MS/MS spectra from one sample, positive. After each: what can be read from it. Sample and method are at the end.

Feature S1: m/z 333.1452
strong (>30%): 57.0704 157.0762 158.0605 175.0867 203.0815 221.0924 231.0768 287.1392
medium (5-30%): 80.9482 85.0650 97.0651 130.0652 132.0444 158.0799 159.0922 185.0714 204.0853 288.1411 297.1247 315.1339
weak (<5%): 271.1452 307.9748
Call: Likely formula C17H20N2O5 ([M+H]+, ion C17H21N2O5+). RT = 241 s.
Peaks: 57.0704 = C4H9+ | 85.0650 = C5H9O+ | 97.0651 = C6H9O+ | 130.0652 = C9H8N+ | 132.0444 = C8H6NO+ | 157.0762 = C10H9N2+ (C7H12O5 lost) | 158.0605 = C10H8NO+ (C7H13NO4 lost) | 159.0922 = C10H11N2+ (C7H10O5 lost) | 175.0867 = C10H11N2O+ (C7H10O4 lost) | 185.0714 = C11H9N2O+ (C6H12O4 lost) | 203.0815 = C11H11N2O2+ (C6H10O3 lost) | 221.0924 = C11H13N2O3+ (C6H8O2 lost) | 231.0768 = C12H11N2O3+ (C5H10O2 lost) | 271.1452 = C16H19N2O2+ (CH2O3 lost) | 287.1392 = C16H19N2O3+ (CH2O2 lost) | 297.1247 = C17H17N2O3+ (2 H2O lost) | 315.1339 = C17H19N2O4+ (H2O lost)

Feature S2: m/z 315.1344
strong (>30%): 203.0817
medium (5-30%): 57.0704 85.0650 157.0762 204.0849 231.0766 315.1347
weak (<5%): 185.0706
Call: Tentative composition C17H19N2O4+. RT = 241 s.
Peaks: 57.0704 = C4H9+ | 85.0650 = C5H9O+ | 157.0762 = C10H9N2+ (C7H10O4 lost) | 185.0706 = C11H9N2O+ (C6H10O3 lost) | 203.0817 = C11H11N2O2+ (C6H8O2 lost) | 231.0766 = C12H11N2O3+ (C5H8O lost) | 315.1347 = C17H19N2O4+ precursor

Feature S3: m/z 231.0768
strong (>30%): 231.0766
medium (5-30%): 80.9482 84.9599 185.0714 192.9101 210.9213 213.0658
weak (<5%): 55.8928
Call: Ion formula C12H11N2O3+; adduct and structure open. RT = 242 s.
Chance of each structure for C12H10N2O3 [M+H]+: 2-(6-oxo-3-phenylpyridazin-1-yl)acetic acid, O=C(O)Cn1nc(-c2ccccc2)ccc1=O: 0.05 | 10-oxido-9a,10-dihydrophenazin-10-ium-1,8-diol, [O-][NH+]1c2c(O)cccc2N=C2C=CC(O)=CC21: 0.05 | O=C(O)CCC(=O)c1cnc2ncccc2c1 (in silico): 0.03 | something else: 0.87
Peaks: 185.0714 = C11H9N2O+ (CH2O2 lost) | 213.0658 = C12H9N2O2+ (H2O lost) | 231.0766 = C12H11N2O3+ precursor

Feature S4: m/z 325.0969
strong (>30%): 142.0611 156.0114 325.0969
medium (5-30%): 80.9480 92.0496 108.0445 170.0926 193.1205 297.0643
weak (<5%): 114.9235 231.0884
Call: Likely formula C13H16N4O4S ([M+H]+, ion C13H17N4O4S+). Class: Benzene and substituted derivatives. RT = 246 s.
Chance of each structure for C13H16N4O4S [M+H]+: CCOc1nc(NS(=O)(=O)c2ccc(N)cc2)cc(OC)n1 (in silico): 0.09 | CCOc1cc(NS(=O)(=O)c2ccc(N)cc2)nc(OC)n1 (in silico): 0.05 | CCOc1cc(OC)nc(NS(=O)(=O)c2ccc(N)cc2)n1 (in silico): 0.03 | something else: 0.83
Peaks: 92.0496 = C6H6N+ | 108.0445 = C6H6NO+ | 142.0611 = C5H8N3O2+ (C8H9NO2S lost) | 156.0114 = C6H6NO2S+ (C7H11N3O2 lost) | 170.0926 = C7H12N3O2+ (C6H5NO2S lost) | 231.0884 = C11H11N4O2+ (C2H6O2S lost) | 325.0969 = C13H17N4O4S+ precursor

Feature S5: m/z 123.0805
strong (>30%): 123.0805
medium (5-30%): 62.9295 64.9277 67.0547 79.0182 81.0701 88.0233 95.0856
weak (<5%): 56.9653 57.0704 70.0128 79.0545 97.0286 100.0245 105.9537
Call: Likely formula C8H10O ([M+H]+, ion C8H11O+). RT = 250 s.
Chance of each structure for C8H10O [M+H]+: 2-Phenylethanol, OCCc1ccccc1: 0.05 | 2-Methylbenzyl alcohol, Cc1ccccc1CO: 0.05 | 4-Methylbenzyl alcohol, Cc1ccc(CO)cc1: 0.04 | 3-methylbenzyl alcohol, Cc1cccc(CO)c1: 0.04 | 1-Phenylethanol, CC(O)c1ccccc1: 0.04 | something else: 0.78
Peaks: 57.0704 = C4H9+ (C4H2O lost) | 67.0547 = C5H7+ (C3H4O lost) | 79.0182 = C5H3O+ (C3H8 lost) | 79.0545 = C6H7+ (C2H4O lost) | 81.0701 = C6H9+ (C2H2O lost) | 95.0856 = C7H11+ (CO lost) | 123.0805 = C8H11O+ precursor

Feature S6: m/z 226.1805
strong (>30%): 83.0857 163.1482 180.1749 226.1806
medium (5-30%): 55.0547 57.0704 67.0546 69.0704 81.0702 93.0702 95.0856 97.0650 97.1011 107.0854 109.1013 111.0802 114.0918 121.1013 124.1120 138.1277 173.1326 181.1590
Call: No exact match. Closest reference: FA 13:1;O2 ([M+H-H2O]+ 227.1642), shifted by -0.9840 (+HN -O). Ion formula C13H24NO2+. Likely change: O replaced by NH (such as acid to amide). Treat the relationship as a lead only. RT = 260 s.
Peaks: 55.0547 = C4H7+ (C9H17NO2 lost) | 57.0704 = C4H9+ (C9H15NO2 lost) | 67.0546 = C5H7+ (C8H17NO2 lost) | 69.0704 = C5H9+ (C8H15NO2 lost) | 81.0702 = C6H9+ (C7H15NO2 lost) | 83.0857 = C6H11+ (C7H13NO2 lost) | 93.0702 = C7H9+ (C6H15NO2 lost) | 95.0856 = C7H11+ (C6H13NO2 lost) | 97.0650 = C6H9O+ (C7H15NO lost) | 97.1011 = C7H13+ (C6H11NO2 lost) | 107.0854 = C8H11+ (C5H13NO2 lost) | 109.1013 = C8H13+ (C5H11NO2 lost) | 111.0802 = C7H11O+ (C6H13NO lost) | 114.0918 = C6H12NO+ (C7H12O lost) | 121.1013 = C9H13+ (C4H11NO2 lost) | 124.1120 = C8H14N+ (C5H10O2 lost) | 138.1277 = C9H16N+ (C4H8O2 lost) | 163.1482 = C12H19+ (CH5NO2 lost) | 180.1749 = C12H22N+ (CH2O2 lost) | 181.1590 = C12H21O+ (CH3NO lost) | 226.1806 = C13H24NO2+ precursor

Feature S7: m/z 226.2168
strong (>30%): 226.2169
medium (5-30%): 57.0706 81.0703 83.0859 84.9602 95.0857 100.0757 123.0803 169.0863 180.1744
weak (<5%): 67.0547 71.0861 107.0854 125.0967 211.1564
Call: Ion formula C14H28NO+; adduct and structure open. RT = 266 s.
Peaks: 57.0706 = C4H9+ (C10H19NO lost) | 67.0547 = C5H7+ (C9H21NO lost) | 71.0861 = C5H11+ (C9H17NO lost) | 81.0703 = C6H9+ (C8H19NO lost) | 83.0859 = C6H11+ (C8H17NO lost) | 95.0857 = C7H11+ (C7H17NO lost) | 100.0757 = C5H10NO+ (C9H18 lost) | 107.0854 = C8H11+ (C6H17NO lost) | 123.0803 = C8H11O+ (C6H17N lost) | 125.0967 = C8H13O+ (C6H15N lost) | 180.1744 = C12H22N+ (C2H6O lost) | 226.2169 = C14H28NO+ precursor

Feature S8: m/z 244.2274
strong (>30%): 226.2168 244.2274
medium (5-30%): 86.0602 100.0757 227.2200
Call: Likely formula C14H29NO2 ([M+H]+, ion C14H30NO2+). RT = 267 s.
Peaks: 86.0602 = C4H8NO+ (C10H22O lost) | 100.0757 = C5H10NO+ (C9H20O lost) | 226.2168 = C14H28NO+ (H2O lost) | 244.2274 = C14H30NO2+ precursor

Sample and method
Acquired on: Q Exactive
Run type: medium control
Dataset: Cheese culture extracts 20190516
Tags: cheese, bacteria, siderophore
